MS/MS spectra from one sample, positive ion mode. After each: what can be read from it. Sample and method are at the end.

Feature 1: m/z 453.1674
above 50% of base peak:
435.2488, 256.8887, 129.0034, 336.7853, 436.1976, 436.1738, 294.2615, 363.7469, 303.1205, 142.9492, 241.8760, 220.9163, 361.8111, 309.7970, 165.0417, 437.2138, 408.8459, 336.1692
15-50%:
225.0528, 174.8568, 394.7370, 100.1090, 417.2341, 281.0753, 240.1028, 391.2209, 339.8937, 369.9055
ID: No annotation. Elutes at 325 s.

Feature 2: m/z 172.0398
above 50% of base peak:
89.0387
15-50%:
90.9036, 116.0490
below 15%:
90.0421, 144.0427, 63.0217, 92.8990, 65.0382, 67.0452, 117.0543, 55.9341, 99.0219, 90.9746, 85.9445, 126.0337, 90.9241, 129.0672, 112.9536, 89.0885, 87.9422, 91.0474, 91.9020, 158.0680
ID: Composition C10H6NO2+; not identified further. Elutes at 205 s.
Peak assignments: 116.0490: C8H6N+; 89.0387: C7H5+

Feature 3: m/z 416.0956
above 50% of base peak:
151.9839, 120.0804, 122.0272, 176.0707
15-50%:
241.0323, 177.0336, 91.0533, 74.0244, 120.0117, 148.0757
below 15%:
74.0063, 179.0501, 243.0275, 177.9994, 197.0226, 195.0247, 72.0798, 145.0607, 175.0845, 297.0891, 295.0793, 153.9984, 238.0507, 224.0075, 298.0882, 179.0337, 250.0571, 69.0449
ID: Likely formula C16H21N3O6S2 ([M+H]+, ion C16H22N3O6S2+). Class: Carboxylic acids and derivatives. Elutes at 201 s.
Peak assignments: 297.0891: C13H17N2O4S+; 250.0571: C9H16NO3S2+; 238.0507: C14H8NO3+; 179.0501: C13H7O+; 179.0337: C9H7O4+; 177.9994: C5H8NO2S2+; 176.0707: C10H10NO2+; 153.9984: C3H8NO2S2+; 151.9839: C3H6NO2S2+; 148.0757: C9H10NO+; 145.0607: C5H9N2O3+; 122.0272: C3H8NO2S+; 120.0804: C8H10N+; 120.0117: C3H6NO2S+; 91.0533: C7H7+; 74.0244: C2H4NO2+; 74.0063: C2H4NS+; 72.0798: C4H10N+; 69.0449: C3H5N2+
Chance of each structure for C16H21N3O6S2 [M+H]+: NC(CSSCC(NC(=O)CNC(=O)Cc1ccccc1)C(=O)O)C(=O)O (in silico) 0.22; something else 0.78

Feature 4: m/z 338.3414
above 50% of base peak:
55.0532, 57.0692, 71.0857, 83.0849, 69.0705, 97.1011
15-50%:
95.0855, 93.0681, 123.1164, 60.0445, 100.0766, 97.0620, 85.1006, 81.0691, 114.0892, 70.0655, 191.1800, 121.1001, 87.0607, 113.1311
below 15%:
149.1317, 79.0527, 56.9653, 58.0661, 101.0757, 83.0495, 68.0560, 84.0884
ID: Likely formula C22H43NO ([M+H]+, ion C22H44NO+). Class: Fatty Acyls. Elutes at 453 s.
Peak assignments: 149.1317: C11H17+; 123.1164: C9H15+; 121.1001: C9H13+; 100.0766: C5H10NO+; 97.1011: C7H13+; 95.0855: C7H11+; 85.1006: C6H13+; 83.0849: C6H11+; 83.0495: C5H7O+; 81.0691: C6H9+; 71.0857: C5H11+; 70.0655: C4H8N+; 69.0705: C5H9+; 60.0445: C2H6NO+; 58.0661: C3H8N+; 57.0692: C4H9+; 55.0532: C4H7+

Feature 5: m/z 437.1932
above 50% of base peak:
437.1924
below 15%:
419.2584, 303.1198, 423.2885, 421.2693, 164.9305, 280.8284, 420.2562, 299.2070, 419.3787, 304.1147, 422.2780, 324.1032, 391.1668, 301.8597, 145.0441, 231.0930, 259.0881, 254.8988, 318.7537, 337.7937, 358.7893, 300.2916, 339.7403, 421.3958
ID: Unassigned. Elutes at 344 s.

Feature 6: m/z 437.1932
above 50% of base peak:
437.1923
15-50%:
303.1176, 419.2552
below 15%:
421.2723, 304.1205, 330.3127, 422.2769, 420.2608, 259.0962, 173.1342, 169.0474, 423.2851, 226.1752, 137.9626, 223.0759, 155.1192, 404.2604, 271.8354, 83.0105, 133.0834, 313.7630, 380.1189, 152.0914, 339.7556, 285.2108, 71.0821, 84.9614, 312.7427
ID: Unassigned. Elutes at 364 s.

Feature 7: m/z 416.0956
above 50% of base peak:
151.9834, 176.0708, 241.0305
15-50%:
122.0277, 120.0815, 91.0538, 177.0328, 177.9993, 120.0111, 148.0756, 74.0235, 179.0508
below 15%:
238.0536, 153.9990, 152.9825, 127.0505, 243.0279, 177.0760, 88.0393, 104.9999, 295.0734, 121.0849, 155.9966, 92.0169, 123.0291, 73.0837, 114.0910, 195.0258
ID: Likely formula C16H21N3O6S2 ([M+H]+, ion C16H22N3O6S2+). Class: Carboxylic acids and derivatives. Elutes at 196 s.
Peak assignments: 295.0734: C13H15N2O4S+; 238.0536: C11H12NO3S+; 179.0508: C8H9N3S+•; 177.9993: C5H8NO2S2+; 176.0708: C10H10NO2+; 155.9966: C2H6NO5S+; 153.9990: C3H8NO2S2+; 151.9834: C3H6NO2S2+; 148.0756: C9H10NO+; 127.0505: C5H7N2O2+; 122.0277: C3H8NO2S+; 120.0815: C8H10N+; 120.0111: C3H6NO2S+; 114.0910: C6H12NO+; 104.9999: C3H5O2S+; 92.0169: C2H6NOS+; 91.0538: C7H7+; 88.0393: C3H6NO2+; 74.0235: C2H4NO2+
Chance of each structure for C16H21N3O6S2 [M+H]+: NC(CSSCC(NC(=O)CNC(=O)Cc1ccccc1)C(=O)O)C(=O)O (in silico) 0.22; something else 0.78

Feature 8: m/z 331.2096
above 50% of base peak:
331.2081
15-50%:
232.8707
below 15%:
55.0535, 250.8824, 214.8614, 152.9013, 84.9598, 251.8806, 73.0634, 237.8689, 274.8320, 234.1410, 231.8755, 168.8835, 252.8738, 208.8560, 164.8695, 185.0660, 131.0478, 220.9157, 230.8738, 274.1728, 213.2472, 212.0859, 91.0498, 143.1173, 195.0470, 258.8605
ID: Not annotated. Elutes at 237 s.

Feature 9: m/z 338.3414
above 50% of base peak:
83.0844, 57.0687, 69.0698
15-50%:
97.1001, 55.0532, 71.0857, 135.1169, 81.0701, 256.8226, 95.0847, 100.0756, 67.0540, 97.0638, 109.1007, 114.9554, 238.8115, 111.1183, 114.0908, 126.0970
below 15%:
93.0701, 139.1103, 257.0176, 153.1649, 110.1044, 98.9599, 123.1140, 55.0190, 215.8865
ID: [M+H]+ of FA 22:1 amide, C22H43NO. Elutes at 456 s.
Peak assignments: 135.1169: C10H15+; 114.0908: C6H12NO+; 109.1007: C8H13+; 100.0756: C5H10NO+; 97.1001: C7H13+; 97.0638: C6H9O+; 95.0847: C7H11+; 93.0701: C7H9+; 83.0844: C6H11+; 81.0701: C6H9+; 71.0857: C5H11+; 69.0698: C5H9+; 67.0540: C5H7+; 57.0687: C4H9+; 55.0532: C4H7+

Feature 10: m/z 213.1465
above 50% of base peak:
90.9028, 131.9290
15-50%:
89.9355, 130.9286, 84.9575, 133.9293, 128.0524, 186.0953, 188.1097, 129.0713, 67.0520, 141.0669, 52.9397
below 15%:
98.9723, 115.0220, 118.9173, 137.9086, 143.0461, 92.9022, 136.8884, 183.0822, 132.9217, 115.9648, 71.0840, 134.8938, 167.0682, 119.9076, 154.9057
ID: Not annotated. Elutes at 281 s.

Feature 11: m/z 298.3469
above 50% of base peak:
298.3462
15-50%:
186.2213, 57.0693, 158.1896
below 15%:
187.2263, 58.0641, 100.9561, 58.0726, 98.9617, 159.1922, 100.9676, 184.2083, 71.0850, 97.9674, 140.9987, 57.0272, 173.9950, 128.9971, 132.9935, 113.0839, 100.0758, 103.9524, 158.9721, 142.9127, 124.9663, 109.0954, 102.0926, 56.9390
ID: Composition C20H44N+; not identified further. Class: Organonitrogen compounds. Elutes at 339 s.
Peak assignments: 298.3462: precursor; 186.2213: C12H28N+; 158.1896: C10H24N+; 71.0850: C5H11+; 58.0641: C3H8N+; 57.0693: C4H9+

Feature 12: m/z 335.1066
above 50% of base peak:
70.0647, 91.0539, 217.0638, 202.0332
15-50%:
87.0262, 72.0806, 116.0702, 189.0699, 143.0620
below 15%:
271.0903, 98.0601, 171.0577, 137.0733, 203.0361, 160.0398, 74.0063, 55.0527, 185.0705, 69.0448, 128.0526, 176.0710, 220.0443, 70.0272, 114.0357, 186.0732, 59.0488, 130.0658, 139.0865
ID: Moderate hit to Penicillin G, C(=O)(O)C1N2C(=O)C(NC(=O)Cc3ccccc3)C2SC1(C)C; C16H18N2O4S as [M+H]+. The formula is firmer than the structure. Elutes at 212 s.
Peak assignments: 271.0903: C15H15N2OS+; 217.0638: C8H13N2O3S+; 176.0710: C10H10NO2+; 171.0577: C7H11N2OS+; 160.0398: C9H6NO2+; 139.0865: C7H11N2O+; 137.0733: C4H13N2OS+; 130.0658: C9H8N+; 128.0526: C6H10NS+; 116.0702: C5H10NO2+; 98.0601: C5H8NO+; 91.0539: C7H7+; 87.0262: C4H7S+; 74.0063: C2H4NS+; 72.0806: C4H10N+; 70.0647: C4H8N+; 69.0448: C3H5N2+; 59.0488: C3H7O+

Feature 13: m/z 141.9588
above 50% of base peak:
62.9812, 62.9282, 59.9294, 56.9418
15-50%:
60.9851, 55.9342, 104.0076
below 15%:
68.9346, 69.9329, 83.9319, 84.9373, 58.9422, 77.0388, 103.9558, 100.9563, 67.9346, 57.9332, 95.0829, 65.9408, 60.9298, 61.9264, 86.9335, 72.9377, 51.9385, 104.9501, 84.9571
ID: Unknown. Elutes at 232 s.

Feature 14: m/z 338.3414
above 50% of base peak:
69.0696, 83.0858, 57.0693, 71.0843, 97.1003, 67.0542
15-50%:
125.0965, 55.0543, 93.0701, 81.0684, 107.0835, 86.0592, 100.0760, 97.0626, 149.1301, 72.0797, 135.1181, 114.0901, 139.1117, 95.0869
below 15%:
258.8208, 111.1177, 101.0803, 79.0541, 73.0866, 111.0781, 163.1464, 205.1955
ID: Likely formula C22H43NO ([M+H]+, ion C22H44NO+). Elutes at 450 s.
Peak assignments: 139.1117: C9H15O+; 125.0965: C8H13O+; 114.0901: C6H12NO+; 111.1177: C8H15+; 100.0760: C5H10NO+; 97.1003: C7H13+; 93.0701: C7H9+; 86.0592: C4H8NO+; 83.0858: C6H11+; 79.0541: C6H7+; 72.0797: C4H10N+; 71.0843: C5H11+; 69.0696: C5H9+; 67.0542: C5H7+; 57.0693: C4H9+; 55.0543: C4H7+

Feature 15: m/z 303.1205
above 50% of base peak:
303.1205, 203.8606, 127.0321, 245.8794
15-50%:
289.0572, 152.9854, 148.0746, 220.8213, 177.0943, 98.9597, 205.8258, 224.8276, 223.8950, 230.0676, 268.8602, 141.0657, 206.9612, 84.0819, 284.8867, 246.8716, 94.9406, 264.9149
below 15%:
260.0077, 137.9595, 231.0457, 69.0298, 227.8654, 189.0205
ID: Not annotated. Elutes at 248 s.

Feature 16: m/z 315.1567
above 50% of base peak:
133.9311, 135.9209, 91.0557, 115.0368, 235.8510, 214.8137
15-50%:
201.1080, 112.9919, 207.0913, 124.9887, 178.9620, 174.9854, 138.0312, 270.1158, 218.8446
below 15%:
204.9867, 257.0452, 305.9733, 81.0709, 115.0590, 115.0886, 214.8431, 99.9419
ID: No confident match or formula. Elutes at 423 s.

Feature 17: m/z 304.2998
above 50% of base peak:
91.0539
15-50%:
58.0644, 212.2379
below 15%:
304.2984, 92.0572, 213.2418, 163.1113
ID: [M]+ of C21H38N: Benzododecinium, CCCCCCCCCCCC[N+](C)(C)Cc1ccccc1, or an isomer much like it. Class: Benzene and substituted derivatives. Elutes at 324 s.
Peak assignments: 304.2984: precursor; 212.2379: C14H30N+; 91.0539: C7H7+; 58.0644: C3H8N+
Chance of each structure for C21H38N [M]+: Benzododecinium, CCCCCCCCCCCC[N+](C)(C)Cc1ccccc1 0.96; something else 0.04

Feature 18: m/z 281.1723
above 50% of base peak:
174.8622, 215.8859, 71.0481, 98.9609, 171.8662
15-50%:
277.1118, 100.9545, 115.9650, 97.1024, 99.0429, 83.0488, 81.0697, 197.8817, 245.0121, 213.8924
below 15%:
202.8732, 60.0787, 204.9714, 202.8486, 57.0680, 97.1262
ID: Not annotated. Elutes at 399 s.

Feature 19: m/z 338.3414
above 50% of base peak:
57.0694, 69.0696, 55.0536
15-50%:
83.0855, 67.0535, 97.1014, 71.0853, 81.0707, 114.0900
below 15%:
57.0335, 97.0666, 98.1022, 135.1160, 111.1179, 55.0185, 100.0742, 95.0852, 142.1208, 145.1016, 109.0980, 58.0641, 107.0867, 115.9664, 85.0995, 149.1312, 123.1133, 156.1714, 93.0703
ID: Likely formula C22H43NO ([M+H]+, ion C22H44NO+). Class: Fatty Acyls. Elutes at 452 s.
Peak assignments: 149.1312: C11H17+; 135.1160: C10H15+; 114.0900: C6H12NO+; 97.1014: C7H13+; 95.0852: C7H11+; 93.0703: C7H9+; 83.0855: C6H11+; 81.0707: C6H9+; 71.0853: C5H11+; 69.0696: C5H9+; 67.0535: C5H7+; 58.0641: C3H8N+; 57.0694: C4H9+; 57.0335: C3H5O+; 55.0536: C4H7+; 55.0185: C3H3O+

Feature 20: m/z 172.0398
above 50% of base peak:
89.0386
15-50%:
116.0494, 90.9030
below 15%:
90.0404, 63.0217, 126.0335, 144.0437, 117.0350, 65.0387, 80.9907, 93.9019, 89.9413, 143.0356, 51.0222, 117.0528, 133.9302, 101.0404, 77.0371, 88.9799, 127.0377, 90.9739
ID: Composition C10H6NO2+; not identified further. Elutes at 204 s.
Peak assignments: 144.0437: C9H6NO+; 116.0494: C8H6N+; 89.0386: C7H5+; 63.0217: C5H3+

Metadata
Organism: Mus musculus
Mass spectrometer: 1200 series LC/MSD SL
This injection: material: co-culture of fallopian tube cells and ovarian tissue in agarose; extract: acetonitrile
Dataset: Norepinephrine extraction from mouse ovary
